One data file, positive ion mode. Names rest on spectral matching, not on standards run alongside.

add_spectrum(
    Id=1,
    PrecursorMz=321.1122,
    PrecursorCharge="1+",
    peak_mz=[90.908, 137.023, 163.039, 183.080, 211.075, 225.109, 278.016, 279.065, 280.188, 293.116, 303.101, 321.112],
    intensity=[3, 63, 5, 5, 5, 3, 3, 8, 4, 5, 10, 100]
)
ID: C20H17O4+; most likely C20H16O4 as [M+H]+. No structure assigned. Estimated probability 1.00. Elutes at 5.0 min.
Annotated peaks: 321.112 = C20H17O4+ precursor; 303.101 = C20H15O3+ (H2O lost); 293.116 = C19H17O3+ (CO lost); 279.065 = C17H11O4+ (C3H6 lost); 211.075 = C14H11O2+; 183.080 = C13H11O+; 163.039 = C9H7O3+; 137.023 = C7H5O3+
Structure candidates for C20H16O4 [M+H]+, most likely first: Corylin, CC1(C)C=Cc2cc(-c3coc4cc(O)ccc4c3=O)ccc2O1 (0.34); other (0.66)

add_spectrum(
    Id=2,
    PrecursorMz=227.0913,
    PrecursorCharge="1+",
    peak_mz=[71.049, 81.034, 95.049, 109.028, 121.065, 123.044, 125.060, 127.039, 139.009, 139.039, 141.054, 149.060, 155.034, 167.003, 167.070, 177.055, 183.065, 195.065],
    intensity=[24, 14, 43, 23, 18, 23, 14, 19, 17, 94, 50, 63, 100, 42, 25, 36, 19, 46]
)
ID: C11H15O5+; most likely C11H14O5 as [M+H]+. No structure assigned. Estimated probability 0.77. Elutes at 0.8 min.
Annotated peaks: 195.065 = C10H11O4+ (CH4O lost); 183.065 = C9H11O4+ (C2H4O lost); 177.055 = C10H9O3+ (CH6O2 lost); 167.070 = C9H11O3+ (C2H4O2 lost); 155.034 = C7H7O4+ (C4H8O lost); 149.060 = C9H9O2+ (C2H6O3 lost); 141.054 = C7H9O3+ (C4H6O2 lost); 139.039 = C7H7O3+ (C4H8O2 lost); 127.039 = C6H7O3+; 125.060 = C7H9O2+; 123.044 = C7H7O2+; 121.065 = C8H9O+; 109.028 = C6H5O2+; 95.049 = C6H7O+; 81.034 = C5H5O+; 71.049 = C4H7O+
Structure candidates, most likely first: Sarracenin, COC(=O)C1=COC2OC3CC1C2C(C)O3 as [M+H]+ (0.11); COC(=O)C1=COC(O)C2C(C)OC(O)CC12 as [M+H-H2O]+ (0.08); COC(=O)C1=COC2OC3OC(C)CC2C13 as [M+H]+ (0.07); COC(=O)C1=COC(C)C2COC(=O)CC12 as [M+H]+ (0.05); other (0.69)

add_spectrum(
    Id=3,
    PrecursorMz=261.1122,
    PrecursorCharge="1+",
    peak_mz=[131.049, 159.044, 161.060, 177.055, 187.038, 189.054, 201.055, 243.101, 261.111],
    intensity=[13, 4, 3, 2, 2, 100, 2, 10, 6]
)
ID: The ion is C15H17O4+. Likely class: Coumarins and derivatives. Estimated probability 1.00. Elutes at 4.3 min.
Annotated peaks: 261.111 = C15H17O4+ precursor; 243.101 = C15H15O3+ (H2O lost); 189.054 = C11H9O3+ (C4H8O lost); 131.049 = C9H7O+
Structure candidates, most likely first: Meranzin, COc1ccc2ccc(=O)oc2c1CC(O)C(C)(C)O as [M+H-H2O]+ (0.30); Isomeranzin, COc1ccc2ccc(=O)oc2c1CC(=O)C(C)C as [M+H]+ (0.16); Meranzin, COc1ccc2ccc(=O)oc2c1CC1OC1(C)C as [M+H]+ (0.14); other (0.40)

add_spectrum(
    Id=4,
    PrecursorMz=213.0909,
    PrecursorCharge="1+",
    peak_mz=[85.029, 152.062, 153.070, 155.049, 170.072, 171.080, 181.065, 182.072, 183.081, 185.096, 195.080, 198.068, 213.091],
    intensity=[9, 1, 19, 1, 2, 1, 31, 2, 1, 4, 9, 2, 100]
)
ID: The ion is C14H13O2+. Estimated probability 1.00. Elutes at 3.8 min.
Annotated peaks: 213.091 = C14H13O2+ precursor; 195.080 = C14H11O+ (H2O lost); 185.096 = C13H13O+ (CO lost); 181.065 = C13H9O+ (CH4O lost); 153.070 = C12H9+ (C2H4O2 lost); 85.029 = C4H5O2+

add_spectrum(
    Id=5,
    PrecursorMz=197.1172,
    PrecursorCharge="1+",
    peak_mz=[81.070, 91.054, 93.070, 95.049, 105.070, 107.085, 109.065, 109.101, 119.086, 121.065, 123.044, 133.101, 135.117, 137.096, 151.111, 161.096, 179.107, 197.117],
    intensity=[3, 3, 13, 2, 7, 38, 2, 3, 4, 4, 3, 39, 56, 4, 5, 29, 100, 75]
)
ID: Neutral formula C11H16O3 ([M+H]+); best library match Loliolide, SMILES CC1(C)CC(O)CC2(C)OC(=O)C=C12. Belongs to Benzofurans. Elutes at 1.5 min.
Annotated peaks: 197.117 = C11H17O3+ precursor; 179.107 = C11H15O2+ (H2O lost); 161.096 = C11H13O+ (2 H2O lost); 151.111 = C10H15O+ (CH2O2 lost); 137.096 = C9H13O+ (C2H4O2 lost); 135.117 = C10H15+ (CH2O3 lost); 133.101 = C10H13+ (CH2O2 + H2O lost); 123.044 = C7H7O2+ (C4H10O lost); 121.065 = C8H9O+ (C3H8O2 lost); 119.086 = C9H11+ (C2H6O3 lost); 109.101 = C8H13+ (C3H4O3 lost); 109.065 = C7H9O+ (C4H8O2 lost); 107.085 = C8H11+ (C3H6O3 lost); 105.070 = C8H9+ (C3H8O3 lost); 95.049 = C6H7O+; 93.070 = C7H9+; 91.054 = C7H7+; 81.070 = C6H9+

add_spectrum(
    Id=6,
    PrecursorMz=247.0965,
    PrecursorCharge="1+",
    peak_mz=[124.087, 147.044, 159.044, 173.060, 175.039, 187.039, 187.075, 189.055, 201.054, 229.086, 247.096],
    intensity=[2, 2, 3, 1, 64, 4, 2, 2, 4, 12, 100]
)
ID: C14H15O4+; most likely C14H14O4 as [M+H]+. No structure assigned. Likely class: Coumarins and derivatives. Estimated probability 0.99. Elutes at 1.4 min.
Annotated peaks: 247.096 = C14H15O4+ precursor; 229.086 = C14H13O3+ (H2O lost); 201.054 = C12H9O3+ (C2H6O lost); 187.039 = C11H7O3+ (C3H8O lost); 175.039 = C10H7O3+ (C4H8O lost); 159.044 = C10H7O2+ (C4H8O2 lost)
Structure candidates for C14H14O4 [M+H]+, most likely first: CC1(C)Oc2ccc3ccc(=O)oc3c2CC1O (0.20); columbianetin, CC(C)(O)C1Cc2c(ccc3ccc(=O)oc23)O1 (0.14); CC1(CO)CCc2c(ccc3ccc(=O)oc23)O1 (0.11); CC(CO)C1Cc2c(ccc3ccc(=O)oc23)O1 (in silico) (0.08); CC1(C)OC1Cc1c(O)ccc2ccc(=O)oc12 (0.03); other (0.44)

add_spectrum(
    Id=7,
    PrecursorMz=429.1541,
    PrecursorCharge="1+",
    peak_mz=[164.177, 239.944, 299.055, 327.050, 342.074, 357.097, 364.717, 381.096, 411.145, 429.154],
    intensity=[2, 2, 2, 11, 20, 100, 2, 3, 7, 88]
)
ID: The ion is C23H25O8+. Estimated probability 0.97. Elutes at 3.6 min.
Annotated peaks: 429.154 = C23H25O8+ precursor; 411.145 = C23H23O7+ (H2O lost); 357.097 = C19H17O7+ (C4H8O lost); 342.074 = C18H14O7+•; 327.050 = C17H11O7+

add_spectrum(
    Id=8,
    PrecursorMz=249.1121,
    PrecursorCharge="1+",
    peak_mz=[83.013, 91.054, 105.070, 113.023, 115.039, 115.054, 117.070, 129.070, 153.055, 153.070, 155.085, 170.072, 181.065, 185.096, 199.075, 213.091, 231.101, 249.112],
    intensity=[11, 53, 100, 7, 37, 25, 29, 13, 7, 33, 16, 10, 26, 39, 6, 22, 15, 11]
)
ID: [M+H]+ of 3-hydroxy-4-methoxy-2-(2-phenylethyl)-2,3-dihydropyran-6-one (C14H16O4); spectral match. COC1=CC(=O)OC(CCc2ccccc2)C1O. Class: Phenylpropanoids and polyketides / Kavalactones. Elutes at 3.7 min.
Annotated peaks: 249.112 = C14H17O4+ precursor; 231.101 = C14H15O3+ (H2O lost); 213.091 = C14H13O2+ (2 H2O lost); 199.075 = C13H11O2+ (CH6O2 lost); 185.096 = C13H13O+ (CH2O2 + H2O lost); 181.065 = C13H9O+ (CH8O3 lost); 170.072 = C12H10O+•; 155.085 = C12H11+ (C2H6O4 lost); 153.070 = C12H9+ (C2H8O4 lost); 153.055 = C8H9O3+ (C6H8O lost); 129.070 = C10H9+; 117.070 = C9H9+; 115.054 = C9H7+; 115.039 = C5H7O3+; 113.023 = C5H5O3+; 105.070 = C8H9+ from *CCc1ccccc1; 91.054 = C7H7+ benzyl/tropylium; 83.013 = C4H3O2+

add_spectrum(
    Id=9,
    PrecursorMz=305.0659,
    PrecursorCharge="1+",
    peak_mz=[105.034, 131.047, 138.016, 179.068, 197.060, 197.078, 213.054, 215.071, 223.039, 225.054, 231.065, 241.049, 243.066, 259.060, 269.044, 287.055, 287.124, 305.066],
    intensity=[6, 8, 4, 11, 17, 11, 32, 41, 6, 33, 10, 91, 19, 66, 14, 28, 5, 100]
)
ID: The ion is C15H13O7+. Estimated probability 1.00. Elutes at 0.8 min.
Annotated peaks: 305.066 = C15H13O7+ precursor; 287.055 = C15H11O6+ (H2O lost); 269.044 = C15H9O5+ (2 H2O lost); 259.060 = C14H11O5+ (CH2O2 lost); 243.066 = C14H11O4+ (CH2O3 lost); 241.049 = C14H9O4+ (CH2O2 + H2O lost); 231.065 = C13H11O4+ (C2H2O3 lost); 225.054 = C14H9O3+ (CH4O4 lost); 215.071 = C13H11O3+ (C2H2O4 lost); 213.054 = C13H9O3+ (C2H4O4 lost); 197.060 = C13H9O2+; 105.034 = C7H5O+

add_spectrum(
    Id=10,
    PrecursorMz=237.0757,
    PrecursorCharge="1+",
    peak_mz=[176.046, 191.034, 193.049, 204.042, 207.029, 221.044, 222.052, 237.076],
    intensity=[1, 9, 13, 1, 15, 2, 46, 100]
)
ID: C12H13O5+; most likely C12H12O5 as [M+H]+. No structure assigned. Likely class: Coumarins and derivatives. Estimated probability 0.96. Elutes at 4.0 min.
Annotated peaks: 237.076 = C12H13O5+ precursor; 222.052 = C11H10O5+•; 207.029 = C10H7O5+ (C2H6 lost); 193.049 = C10H9O4+ (C2H4O lost); 191.034 = C10H7O4+ (C2H6O lost)
Structure candidates for C12H12O5 [M+H]+, most likely first: 5,7,8-Trimethoxycoumarin, COc1cc(OC)c2ccc(=O)oc2c1OC (0.26); 5,6,7-Trimethoxycoumarin, COc1cc2oc(=O)ccc2c(OC)c1OC (0.14); 5,6,7-trimethoxyisochromen-1-one, COc1cc2c(=O)occc2c(OC)c1OC (0.03); other (0.57)

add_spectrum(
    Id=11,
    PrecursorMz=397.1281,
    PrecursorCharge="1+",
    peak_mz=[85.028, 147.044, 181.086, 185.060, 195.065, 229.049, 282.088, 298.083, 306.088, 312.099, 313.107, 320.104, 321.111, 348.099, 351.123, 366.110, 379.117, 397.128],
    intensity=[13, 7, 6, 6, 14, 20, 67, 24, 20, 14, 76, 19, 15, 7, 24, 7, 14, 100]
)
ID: The ion is C22H21O7+. Likely class: Lignan lactones. Estimated probability 1.00. Elutes at 5.1 min.
Annotated peaks: 397.128 = C22H21O7+ precursor; 379.117 = C22H19O6+ (H2O lost); 351.123 = C21H19O5+ (CH2O2 lost); 321.111 = C20H17O4+ (C2H4O3 lost); 320.104 = C20H16O4+•; 313.107 = C18H17O5+ (C4H4O2 lost); 312.099 = C18H16O5+•; 306.088 = C19H14O4+•; 298.083 = C17H14O5+•; 282.088 = C17H14O4+•; 229.049 = C13H9O4+; 195.065 = C10H11O4+; 185.060 = C12H9O2+; 181.086 = C10H13O3+; 147.044 = C9H7O2+; 85.028 = C4H5O2+

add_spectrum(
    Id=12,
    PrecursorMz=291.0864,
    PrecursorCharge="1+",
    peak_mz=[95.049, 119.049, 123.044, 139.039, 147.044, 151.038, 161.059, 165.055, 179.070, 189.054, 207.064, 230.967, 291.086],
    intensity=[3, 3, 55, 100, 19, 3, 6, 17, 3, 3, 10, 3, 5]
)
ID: Level 2: epicatechin | C15H14O6 | [M+H]+ | Oc1cc(O)c2c(c1)OC(c1ccc(O)c(O)c1)C(O)C2 Ambiguous: 3`,4,4`,5,7-Pentahydroxyflavan (Oc1cc(O)c2c(c1)OC(c1ccc(O)c(O)c1)CC2O) fits too. Belongs to Phenylpropanoids and polyketides / Flavonoids. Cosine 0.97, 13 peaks. Elutes at 0.6 min.
Annotated peaks: 291.086 = C15H15O6+ precursor; 207.064 = C11H11O4+ (C4H4O2 lost); 189.054 = C11H9O3+; 179.070 = C10H11O3+; 165.055 = C9H9O3+; 161.059 = C10H9O2+; 151.038 = C8H7O3+; 147.044 = C9H7O2+; 139.039 = C7H7O3+; 123.044 = C7H7O2+; 119.049 = C8H7O+; 95.049 = C6H7O+

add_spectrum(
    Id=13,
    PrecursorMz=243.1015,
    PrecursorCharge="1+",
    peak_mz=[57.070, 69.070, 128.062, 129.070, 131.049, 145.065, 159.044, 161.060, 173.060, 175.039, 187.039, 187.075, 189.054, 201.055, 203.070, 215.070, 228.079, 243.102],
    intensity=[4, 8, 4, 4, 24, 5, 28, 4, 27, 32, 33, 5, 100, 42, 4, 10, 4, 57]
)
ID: The ion is C15H15O3+. Estimated probability 1.00. Elutes at 4.6 min.
Annotated peaks: 243.102 = C15H15O3+ precursor; 215.070 = C13H11O3+ (C2H4 lost); 203.070 = C12H11O3+ (C3H4 lost); 201.055 = C12H9O3+ (C3H6 lost); 189.054 = C11H9O3+ (C4H6 lost); 187.075 = C12H11O2+ (C3H4O lost); 187.039 = C11H7O3+ (C4H8 lost); 175.039 = C10H7O3+ (C5H8 lost); 173.060 = C11H9O2+ (C4H6O lost); 161.060 = C10H9O2+ (C5H6O lost); 159.044 = C10H7O2+ (C5H8O lost); 145.065 = C10H9O+ (C5H6O2 lost); 131.049 = C9H7O+; 69.070 = C5H9+; 57.070 = C4H9+

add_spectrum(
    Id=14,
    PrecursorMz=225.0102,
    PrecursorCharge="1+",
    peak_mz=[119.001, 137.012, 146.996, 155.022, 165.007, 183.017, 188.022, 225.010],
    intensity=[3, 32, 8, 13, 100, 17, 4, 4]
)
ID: Tentative composition C7H10KN2O2S+. Estimated probability 0.85. Elutes at 0.5 min.
Annotated peaks: 225.010 = C7H10KN2O2S+ precursor; 165.007 = C5H6KN2O2+ (C2H4S lost); 155.022 = C4H8KN2O2+ (C3H2S lost); 146.996 = C5H4KN2O+ (C2H6OS lost); 137.012 = C4H6KN2O+ (C3H4OS lost)

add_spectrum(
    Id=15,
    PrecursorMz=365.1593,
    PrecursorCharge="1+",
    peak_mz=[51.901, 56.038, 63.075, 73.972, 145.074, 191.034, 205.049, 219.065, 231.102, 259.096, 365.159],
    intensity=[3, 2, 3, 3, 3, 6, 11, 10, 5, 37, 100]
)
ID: The ion is C19H25O7+. Estimated probability 0.97. Elutes at 4.5 min.
Annotated peaks: 365.159 = C19H25O7+ precursor; 259.096 = C15H15O4+; 231.102 = C14H15O3+; 219.065 = C12H11O4+; 205.049 = C11H9O4+; 191.034 = C10H7O4+

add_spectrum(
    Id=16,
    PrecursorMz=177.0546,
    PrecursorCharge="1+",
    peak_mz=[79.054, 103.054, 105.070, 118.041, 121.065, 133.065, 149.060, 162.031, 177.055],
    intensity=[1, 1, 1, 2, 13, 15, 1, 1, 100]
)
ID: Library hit: herniarin; C10H8O3; [M+H]+; COc1ccc2ccc(=O)oc2c1. No standard was run, so an isomer is possible. Class: Phenylpropanoids and polyketides / Coumarins and derivatives. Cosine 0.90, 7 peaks. Elutes at 3.5 min.
Annotated peaks: 177.055 = C10H9O3+ precursor; 149.060 = C9H9O2+ (CO lost); 133.065 = C9H9O+ (CO2 lost); 121.065 = C8H9O+ (C2O2 lost); 118.041 = C8H6O+•; 105.070 = C8H9+ (C2O3 lost); 103.054 = C8H7+ (C2H2O3 lost); 79.054 = C6H7+ (C4H2O3 lost)

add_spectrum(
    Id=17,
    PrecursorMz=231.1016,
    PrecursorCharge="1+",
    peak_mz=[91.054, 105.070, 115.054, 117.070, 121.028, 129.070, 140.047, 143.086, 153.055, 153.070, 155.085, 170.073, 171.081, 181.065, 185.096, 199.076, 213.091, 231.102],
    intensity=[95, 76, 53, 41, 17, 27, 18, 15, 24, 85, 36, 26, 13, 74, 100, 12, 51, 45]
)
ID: C14H15O3+; most likely C14H14O3 as [M+H]+. No structure assigned. Estimated probability 0.91. Elutes at 3.7 min.
Annotated peaks: 231.102 = C14H15O3+ precursor; 213.091 = C14H13O2+ (H2O lost); 199.076 = C13H11O2+ (CH4O lost); 185.096 = C13H13O+ (CH2O2 lost); 181.065 = C13H9O+ (CH6O2 lost); 171.081 = C12H11O+ (C2H4O2 lost); 170.073 = C12H10O+•; 155.085 = C12H11+ (C2H4O3 lost); 153.070 = C12H9+ (C2H6O3 lost); 153.055 = C8H9O3+ (C6H6 lost); 143.086 = C11H11+ (C3H4O3 lost); 140.047 = C7H8O3+•; 129.070 = C10H9+; 121.028 = C7H5O2+; 117.070 = C9H9+; 115.054 = C9H7+; 105.070 = C8H9+; 91.054 = C7H7+
Structure candidates, most likely first: COC1=CC(=O)OC(CCc2ccccc2)C1O as [M+H-H2O]+ (0.18); COc1cc(CCc2ccccc2)oc(=O)c1 as [M+H]+ (0.16); other (0.66)

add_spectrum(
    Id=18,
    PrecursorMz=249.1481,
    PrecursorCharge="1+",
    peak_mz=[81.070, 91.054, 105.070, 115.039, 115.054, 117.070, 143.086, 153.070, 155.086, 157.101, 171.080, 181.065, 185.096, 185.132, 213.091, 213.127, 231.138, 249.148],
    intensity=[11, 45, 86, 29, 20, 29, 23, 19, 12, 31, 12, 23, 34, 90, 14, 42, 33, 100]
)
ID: The ion is C15H21O3+. Estimated probability 1.00. Elutes at 4.0 min.
Annotated peaks: 249.148 = C15H21O3+ precursor; 231.138 = C15H19O2+ (H2O lost); 213.127 = C15H17O+ (2 H2O lost); 185.132 = C14H17+ (CH2O2 + H2O lost); 185.096 = C13H13O+ (C2H8O2 lost); 171.080 = C12H11O+ (C3H10O2 lost); 157.101 = C12H13+ (C3H8O3 lost); 155.086 = C12H11+ (C3H10O3 lost); 153.070 = C12H9+ (C3H12O3 lost); 143.086 = C11H11+; 117.070 = C9H9+; 115.054 = C9H7+; 115.039 = C5H7O3+; 105.070 = C8H9+; 91.054 = C7H7+; 81.070 = C6H9+

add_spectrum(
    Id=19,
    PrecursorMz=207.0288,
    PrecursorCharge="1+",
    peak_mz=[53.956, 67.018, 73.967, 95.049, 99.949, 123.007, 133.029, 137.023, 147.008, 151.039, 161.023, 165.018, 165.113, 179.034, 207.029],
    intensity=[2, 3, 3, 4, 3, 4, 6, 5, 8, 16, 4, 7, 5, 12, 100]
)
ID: The ion is C10H7O5+. May be an in-source fragment. Estimated probability 0.99. Elutes at 4.1 min.
Annotated peaks: 207.029 = C10H7O5+ precursor; 179.034 = C9H7O4+ (CO lost); 165.018 = C8H5O4+ (C2H2O lost); 161.023 = C9H5O3+ (CH2O2 lost); 151.039 = C8H7O3+ (C2O2 lost); 137.023 = C7H5O3+ (C3H2O2 lost); 133.029 = C8H5O2+ (C2H2O3 lost); 67.018 = C4H3O+

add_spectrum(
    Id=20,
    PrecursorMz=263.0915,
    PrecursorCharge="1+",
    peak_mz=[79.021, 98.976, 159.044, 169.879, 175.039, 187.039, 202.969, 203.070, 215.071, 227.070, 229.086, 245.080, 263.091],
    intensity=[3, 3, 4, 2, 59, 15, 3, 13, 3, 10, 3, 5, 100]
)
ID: C14H15O5+; most likely C14H14O5 as [M+H]+. No structure assigned. Likely class: Coumarins and derivatives. Estimated probability 0.95. Elutes at 1.4 min.
Annotated peaks: 263.091 = C14H15O5+ precursor; 245.080 = C14H13O4+ (H2O lost); 227.070 = C14H11O3+ (2 H2O lost); 215.071 = C13H11O3+ (CH4O2 lost); 203.070 = C12H11O3+ (C2H4O2 lost); 187.039 = C11H7O3+ (C3H8O2 lost); 175.039 = C10H7O3+ (C4H8O2 lost); 159.044 = C10H7O2+
Structure candidates for C14H14O5 [M+H]+, most likely first: Angelidiol, CC(O)(CO)C1Cc2c(ccc3ccc(=O)oc23)O1 (0.20); Khellactone, CC1(C)Oc2ccc3ccc(=O)oc3c2C(O)C1O (0.11); CC1(C)Oc2c(ccc3ccc(=O)oc23)C(O)C1O (0.09); CC1(CO)Oc2ccc3ccc(=O)oc3c2CC1O (in silico) (0.04); other (0.56)

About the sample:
MS platform: Q Exactive
Preparation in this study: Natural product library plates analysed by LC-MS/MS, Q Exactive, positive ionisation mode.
Method: Q Exactive, positive mode
Material: natural product library plate
Data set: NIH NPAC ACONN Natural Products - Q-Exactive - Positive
